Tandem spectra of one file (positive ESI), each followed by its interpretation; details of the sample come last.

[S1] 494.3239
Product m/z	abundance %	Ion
55.055	11	C4H7+
57.034	6	C3H5O+
57.071	6	C4H9+
58.066	21	C3H8N+
67.055	9	C5H7+
69.071	18	C5H9+
71.086	3
72.081	6	C4H10N+
79.055	5	C6H7+
81.071	12	C6H9+
83.086	13	C6H11+
91.055	3
93.070	8	C7H9+
95.086	10	C7H11+
97.065	3
97.102	6	C7H13+
107.086	4	C8H11+
109.102	5	C8H13+
121.101	6	C9H13+
135.117	5	C10H15+
156.042	5	C3H11NO4P+
339.289	100	C21H39O3+
Call: C24H49NO7P+; most likely C24H48NO7P as [M+H]+. No structure assigned. Class: Glycerophospholipids. Confidence 0.95. Energy setting: 27.5.
Ranked candidates for C24H48NO7P [M+H]+: CCCCCCCCC=CCCCCCCCC(=O)OCC(O)COP(=O)(O)OCCNC (in silico): 12%; something else: 88%

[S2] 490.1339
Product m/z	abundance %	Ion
71.050	4	C4H7O+
81.070	4
84.045	14	C4H6NO+
85.029	6	C4H5O2+
96.045	16	C5H6NO+
97.029	5	C5H5O2+
98.060	9	C5H8NO+
109.029	7	C6H5O2+
121.029	4
126.055	25	C6H8NO2+
138.055	100	C7H8NO2+
144.066	20	C6H10NO3+
153.018	4	C7H5O4+
168.066	25	C8H10NO3+
186.076	22	C8H12NO4+
188.092	4
204.087	22	C8H14NO5+
287.055	22	C15H11O6+
303.050	11	C15H11O7+
311.056	4
327.050	9	C17H11O7+
344.076	28	C17H14NO7+
Call: C23H24NO11+; most likely C23H23NO11 as [M+H]+. No structure assigned. Confidence 0.96. Energy setting: 27.5.

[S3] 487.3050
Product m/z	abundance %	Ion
55.055	24	C4H7+
67.055	64	C5H7+
69.071	13	C5H9+
79.055	100	C6H7+
81.070	62	C6H9+
83.050	16	C5H7O+
91.055	81	C7H7+
93.070	77	C7H9+
95.050	33	C6H7O+
95.086	37	C7H11+
105.070	56	C8H9+
107.086	21	C8H11+
119.086	31	C9H11+
129.070	23	C10H9+
133.101	15	C10H13+
145.101	15	C11H13+
147.117	42	C11H15+
161.132	22	C12H17+
171.117	36	C13H15+
189.127	16	C13H17O+
207.138	42	C13H19O2+
487.305	47	C29H43O6+ (precursor)
Call: Ion formula C29H43O6+; adduct and structure open. Confidence 0.95. Energy setting: 27.5.

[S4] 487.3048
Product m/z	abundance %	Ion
55.055	21	C4H7+
67.055	74	C5H7+
69.071	14	C5H9+
79.055	100	C6H7+
81.071	55	C6H9+
83.050	18	C5H7O+
91.055	81	C7H7+
93.070	78	C7H9+
95.050	32	C6H7O+
95.086	35	C7H11+
105.070	58	C8H9+
107.086	25	C8H11+
119.086	36	C9H11+
129.070	25	C10H9+
133.101	16	C10H13+
145.101	12	C11H13+
147.117	40	C11H15+
161.133	22	C12H17+
171.117	39	C13H15+
189.127	18	C13H17O+
207.138	44	C13H19O2+
487.304	48	C29H43O6+ (precursor)
Call: Ion formula C29H43O6+; adduct and structure open. Confidence 0.95. Energy setting: 27.5.

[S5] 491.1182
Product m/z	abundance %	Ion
53.039	2
69.034	8
81.034	12
85.029	5
97.029	5
99.044	2
109.029	8	C6H5O2+
121.029	3
127.039	7	C6H7O3+
153.018	4
187.060	6	C8H11O5+
287.055	100	C15H11O6+
288.058	2
Call: Formula C23H22O12, ion [M+H]+. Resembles kaempferol-O-acetylhexoside (CC(=O)OCC1OC(Oc2c(-c3ccc(O)cc3)oc3cc(O)cc(O)c3c2=O)C(O)C(O)C1O) but not peak for peak; possibly an isomer. Belongs to Flavonoids. Energy setting: 27.5.

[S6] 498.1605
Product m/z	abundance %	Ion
69.034	4	C4H5O+
79.019	2	C5H3O+
81.034	8	C5H5O+
85.029	4	C4H5O2+
97.029	7	C5H5O2+
109.029	6	C6H5O2+
125.023	3	C6H5O3+
127.039	7	C6H7O3+
143.034	5	C6H7O4+
153.018	100	C7H5O4+
171.029	14	C7H7O5+
297.060	11	C13H13O8+
315.071	14	C13H15O9+
Call: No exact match. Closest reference: 5,8-dihydroxy-4-oxo-1,2,3,4-tetrahydro-1-naphthalenyl 6-o-(3,4,5-trihydroxybenzoyl)-beta-d-glucopyranoside, O=C(OCC1OC(OC2CCC(=O)c3c(O)ccc(O)c32)C(O)C(O)C1O)c1cc(O)c(O)c(O)c1 ([M+NH4]+ 526.1555), shifted by -27.9949 (-CO). So [M+NH4]+ of C22H24O12. Treat the relationship as a lead only. Energy setting: 27.5.

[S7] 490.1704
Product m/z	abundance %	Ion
81.034	3
91.055	10	C7H7+
107.050	2
119.049	24	C8H7O+
120.045	2
123.044	4
136.076	8
147.044	100	C9H7O2+
165.055	8	C9H9O3+
166.050	4
182.081	9	C9H12NO3+
291.086	4	C15H15O6+
309.097	2
Call: C24H28NO10+; most likely C24H24O10 as [M+NH4]+. No structure assigned. Confidence 0.95. Energy setting: 27.5.
Ranked candidates for C24H24O10 [M+NH4]+: O=C(C=Cc1ccc(O)cc1)OCC1OC(OC(=O)C=Cc2ccc(O)cc2)C(O)C(O)C1O: 13%; O=C(C=Cc1ccc(O)cc1)OC1OC(CO)C(OC(=O)C=Cc2ccc(O)cc2)C(O)C1O: 7%; something else: 80%

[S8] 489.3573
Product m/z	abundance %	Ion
55.055	18	C4H7+
67.055	74	C5H7+
69.071	12	C5H9+
79.055	31	C6H7+
81.071	41	C6H9+
91.055	25	C7H7+
93.070	34	C7H9+
95.086	25	C7H11+
105.070	21	C8H9+
107.086	19	C8H11+
109.101	43	C8H13+
119.086	24	C9H11+
121.101	15	C9H13+
131.086	15	C10H11+
133.101	15	C10H13+
145.101	16	C11H13+
147.117	14	C11H15+
159.117	12	C12H15+
173.118	11	C9H17O3+
397.310	11	C27H41O2+ (loss of C3H8O3)
471.347	11	C30H47O4+ (loss of H2O)
489.358	100	C30H49O5+ (precursor)
Call: Ion formula C30H49O5+; adduct and structure open. Confidence 1.00. Energy setting: 27.5.

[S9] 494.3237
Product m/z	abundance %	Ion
56.050	2
58.066	100	C3H8N+
67.055	3
69.071	4	C5H9+
76.076	5	C3H10NO+
81.071	2
83.086	2
339.289	27	C21H39O3+
494.325	2	C24H49NO7P+ (precursor)
Call: C24H49NO7P+; most likely C24H48NO7P as [M+H]+. No structure assigned. Class: Glycerophospholipids. Confidence 0.96. Energy setting: 27.5.
Ranked candidates for C24H48NO7P [M+H]+: CCCCCCCCC=CCCCCCCCC(=O)OCC(O)COP(=O)(O)OCCNC (in silico): 16%; CCCCCCCCC=CCCCCCCCC(=O)OC(CO)COP(=O)(O)OCCNC (in silico): 7%; something else: 77%

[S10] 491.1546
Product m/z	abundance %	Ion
55.055	2
67.055	3
69.034	2
79.055	4
81.071	3
85.029	5	C4H5O2+
91.055	3
93.070	4	C7H9+
95.050	2
107.049	4	C7H7O+
121.028	2
121.065	2
123.044	3
147.044	8	C9H7O2+
285.076	13	C16H13O5+
296.068	11	C17H12O5+•
299.056	3
313.070	15	C17H13O6+
314.078	30	C17H14O6+•
329.102	100	C18H17O6+
329.138	10	C19H21O5+
459.274	5
Call: C24H27O11+; most likely C24H26O11 as [M+H]+. No structure assigned. Confidence 0.92. Energy setting: 27.5.
Ranked candidates for C24H26O11 [M+H]+: COc1ccccc1-c1cc(=O)c2c(OC3OC(CO)C(O)C(O)C3O)cc(OC)c(OC)c2o1: 16%; something else: 84%

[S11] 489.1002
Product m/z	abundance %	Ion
69.034	6	C4H5O+
71.050	1
72.081	2
73.029	1
85.029	6	C4H5O2+
86.097	1
87.045	1
97.029	3	C5H5O2+
109.028	1
127.039	2	C6H7O3+
139.039	5	C7H7O3+
147.043	1
153.018	2
185.042	6	C6H10NaO5+
327.047	55	C15H12NaO7+
471.090	2
489.100	100	C21H22NaO12+ (precursor)
Call: C21H22NaO12+; most likely C21H22O12 as [M+Na]+. No structure assigned. Confidence 0.93. Energy setting: 27.5.

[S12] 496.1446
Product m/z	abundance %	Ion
79.018	5	C5H3O+
81.034	9	C5H5O+
91.055	5	C7H7+
95.050	3
97.029	5	C5H5O2+
107.050	5	C7H7O+
109.029	4
119.049	8	C8H7O+
120.045	3
123.044	14	C7H7O2+
125.023	6	C6H5O3+
127.039	6	C6H7O3+
136.076	24	C8H10NO+
143.034	9	C6H7O4+
147.044	5	C9H7O2+
153.018	100	C7H5O4+
165.055	18	C9H9O3+
166.050	7	C8H8NO3+
171.029	9	C7H7O5+
182.081	29	C9H12NO3+
297.060	7	C13H13O8+
315.070	3
Call: C22H26NO12+; most likely C22H25NO12 as [M+H]+. No structure assigned. Class: Carboxylic acids and derivatives. Confidence 0.99. Energy setting: 27.5.

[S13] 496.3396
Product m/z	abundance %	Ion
57.071	4
70.066	3
71.086	3
72.082	100	C4H10N+
90.092	3
170.058	5	C4H13NO4P+
327.289	22	C20H39O3+
496.341	3	C24H51NO7P+ (precursor)
Call: Ion formula C24H51NO7P+; adduct and structure open. Class: Glycerophospholipids. Confidence 0.99. Energy setting: 27.5.

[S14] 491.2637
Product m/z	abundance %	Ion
55.055	92	C4H7+
67.055	78	C5H7+
69.071	34	C5H9+
79.055	84	C6H7+
81.071	90	C6H9+
83.086	52	C6H11+
91.055	51	C7H7+
93.070	72	C7H9+
95.050	37	C6H7O+
95.086	44	C7H11+
97.102	100	C7H13+
105.070	34	C8H9+
107.049	58	C7H7O+
107.086	58	C8H11+
121.065	51	C8H9O+
125.096	81	C8H13O+
131.086	34	C10H11+
189.112	64	C9H17O4+
219.138	90	C14H19O2+
385.237	39	C24H33O4+
459.274	77
491.263	66	C27H39O8+ (precursor)
Call: Ion formula C27H39O8+; adduct and structure open. Confidence 0.93. Energy setting: 27.5.

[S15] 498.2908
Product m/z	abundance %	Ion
67.055	33	C5H7+
69.966	8
71.050	12	C4H7O+
79.055	12	C6H7+
81.071	58	C6H9+
91.055	12	C7H7+
93.070	23	C7H9+
95.086	9	C7H11+
107.086	10	C8H11+
123.044	13	C7H7O2+
133.101	13	C10H13+
139.039	13	C7H7O3+
149.133	11	C11H17+
159.117	24	C12H15+
177.128	33	C12H17O+
187.133	8	C10H19O3+
243.159	34	C13H23O4+
251.165	10	C15H23O3+
269.175	100	C15H25O4+
301.201	18	C16H29O5+
373.139	18
445.243	8	C22H37O9+ (loss of 2 H2O + NH3)
Call: C22H44NO11+; most likely C22H40O11 as [M+NH4]+. No structure assigned. Confidence 0.96. Energy setting: 27.5.

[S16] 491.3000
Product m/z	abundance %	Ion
55.055	27	C4H7+
67.055	50	C5H7+
79.055	50	C6H7+
81.034	39	C5H5O+
81.070	52	C6H9+
83.086	23	C6H11+
91.055	82	C7H7+
93.070	38	C7H9+
95.050	23	C6H7O+
105.070	45	C8H9+
107.086	17	C8H11+
117.070	23	C9H9+
119.086	21	C9H11+
123.117	24	C9H15+
129.070	18	C10H9+
131.085	18	C10H11+
147.117	19	C11H15+
249.149	19	C15H21O3+
267.160	26
281.175	23	C16H25O4+
473.290	100	C28H41O6+ (loss of H2O)
491.300	29	C28H43O7+ (precursor)
Call: Ion formula C28H43O7+; adduct and structure open. Confidence 0.93. Energy setting: 27.5.

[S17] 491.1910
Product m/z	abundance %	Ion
147.044	2
153.055	6	C8H9O3+
166.063	3
179.070	2
181.049	2
194.057	4
209.081	100	C11H13O4+
329.138	42	C19H21O5+
491.191	5	C25H31O10+ (precursor)
Call: Ion formula C25H31O10+; adduct and structure open. Class: Flavonoids. Confidence 0.98. Energy setting: 27.5.

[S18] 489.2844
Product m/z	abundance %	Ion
55.055	5	C4H7+
67.055	18	C5H7+
69.071	5	C5H9+
79.055	9	C6H7+
81.071	18	C6H9+
83.086	3
91.055	16	C7H7+
93.070	10	C7H9+
95.086	16	C7H11+
105.070	4	C8H9+
107.086	7	C8H11+
109.101	8	C8H13+
119.049	24	C8H7O+
121.101	7	C9H13+
133.101	6	C10H13+
135.117	5	C10H15+
147.044	100	C9H7O2+
165.055	13	C9H9O3+
215.180	4
233.190	3
251.201	5	C16H27O2+
325.237	19	C19H33O4+
Call: Ion formula C28H41O7+; adduct and structure open. Confidence 0.99. Energy setting: 27.5.

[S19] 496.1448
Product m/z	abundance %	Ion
69.034	3
79.018	4
81.034	7	C5H5O+
85.029	3
91.055	4	C7H7+
97.029	6	C5H5O2+
107.049	5	C7H7O+
109.029	4	C6H5O2+
119.049	9	C8H7O+
120.045	4	C7H6NO+
123.044	11	C7H7O2+
125.024	3
127.039	6	C6H7O3+
136.076	23	C8H10NO+
143.034	7	C6H7O4+
147.044	5	C9H7O2+
153.018	100	C7H5O4+
165.055	17	C9H9O3+
166.050	7	C8H8NO3+
171.029	10	C7H7O5+
182.081	33	C9H12NO3+
297.060	8	C13H13O8+
Call: C22H26NO12+; most likely C22H25NO12 as [M+H]+. No structure assigned. Class: Carboxylic acids and derivatives. Confidence 0.99. Energy setting: 27.5.

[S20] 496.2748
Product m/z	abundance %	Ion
57.034	3
59.050	2
71.050	29	C4H7O+
73.065	3
79.055	3
81.071	18	C6H9+
83.050	5	C5H7O+
85.029	32	C4H5O2+
91.055	2
93.070	11	C7H9+
95.086	3
107.086	8	C8H11+
109.102	2
111.044	4	C6H7O2+
127.039	3
129.055	12	C6H9O3+
135.117	20	C10H15+
147.044	2
147.065	6	C6H11O4+
153.018	2
153.127	100	C10H17O+
Call: C22H42NO11+; most likely C22H38O11 as [M+NH4]+. No structure assigned. Confidence 0.97. Energy setting: 27.5.

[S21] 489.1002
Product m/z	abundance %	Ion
69.034	6	C4H5O+
71.050	1
72.081	2
73.029	1
85.029	6	C4H5O2+
86.097	1
87.045	1
97.029	3	C5H5O2+
109.028	1
127.039	2	C6H7O3+
139.039	5	C7H7O3+
147.043	1
153.018	2
185.042	6	C6H10NaO5+
327.047	55	C15H12NaO7+
471.090	2
489.100	100	C21H22NaO12+ (precursor)
Call: C21H22NaO12+; most likely C21H22O12 as [M+Na]+. No structure assigned. Confidence 0.93. Energy setting: 27.5.

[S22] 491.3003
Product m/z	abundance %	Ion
55.055	7	C4H7+
57.034	3
67.055	11	C5H7+
69.071	9	C5H9+
79.055	5	C6H7+
81.071	12	C6H9+
83.086	5	C6H11+
91.055	12	C7H7+
93.070	5	C7H9+
95.086	10	C7H11+
97.102	4
105.070	3
107.086	3
109.101	4
119.049	20	C8H7O+
121.101	4
135.117	3
147.044	100	C9H7O2+
165.055	14	C9H9O3+
217.195	3
327.253	15	C19H35O4+
491.300	3	C28H43O7+ (precursor)
Call: Ion formula C28H43O7+; adduct and structure open. Confidence 0.98. Energy setting: 27.5.

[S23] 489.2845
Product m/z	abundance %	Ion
55.055	4
57.034	2
67.055	12	C5H7+
69.071	3
79.055	6	C6H7+
81.070	11	C6H9+
83.086	3
91.055	11	C7H7+
93.070	6	C7H9+
95.086	10	C7H11+
105.070	2
107.086	3
109.101	5	C8H13+
119.049	21	C8H7O+
121.101	5	C9H13+
123.117	2
133.101	4
135.117	3
147.044	100	C9H7O2+
165.055	15	C9H9O3+
251.200	3
325.237	13	C19H33O4+
Call: Ion formula C28H41O7+; adduct and structure open. Confidence 0.99. Energy setting: 27.5.

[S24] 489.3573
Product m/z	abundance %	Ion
55.055	19	C4H7+
67.055	84	C5H7+
69.071	16	C5H9+
79.055	33	C6H7+
81.071	39	C6H9+
83.086	11	C6H11+
91.055	26	C7H7+
93.070	37	C7H9+
95.086	28	C7H11+
105.070	25	C8H9+
107.086	19	C8H11+
109.101	48	C8H13+
119.086	28	C9H11+
121.101	15	C9H13+
131.086	16	C10H11+
133.101	18	C10H13+
145.101	15	C11H13+
147.117	12	C11H15+
173.118	12	C9H17O3+
397.310	12	C27H41O2+ (loss of C3H8O3)
471.348	11	C30H47O4+ (loss of H2O)
489.358	100	C30H49O5+ (precursor)
Call: Ion formula C30H49O5+; adduct and structure open. Confidence 1.00. Energy setting: 27.5.

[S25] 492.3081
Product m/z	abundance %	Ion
56.050	2
58.066	100	C3H8N+
67.055	5	C5H7+
76.076	5	C3H10NO+
81.071	4	C6H9+
95.086	3
337.273	20	C21H37O3+
Call: C24H47NO7P+; most likely C24H46NO7P as [M+H]+. No structure assigned. Class: Glycerophospholipids. Confidence 0.95. Energy setting: 27.5.
Ranked candidates for C24H46NO7P [M+H]+: CCCCCC=CCC=CCCCCCCCC(=O)OCC(O)COP(=O)(O)OCCNC (in silico): 16%; CCCCCC=CCC=CCCCCCCCC(=O)OC(CO)COP(=O)(O)OCCNC (in silico): 6%; something else: 78%

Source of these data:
Study organism: Cheniella glauca
MS platform: Q Exactive
Dataset: Reference metabolome of Cheniella glauca, several tissues, redundant spectra removed
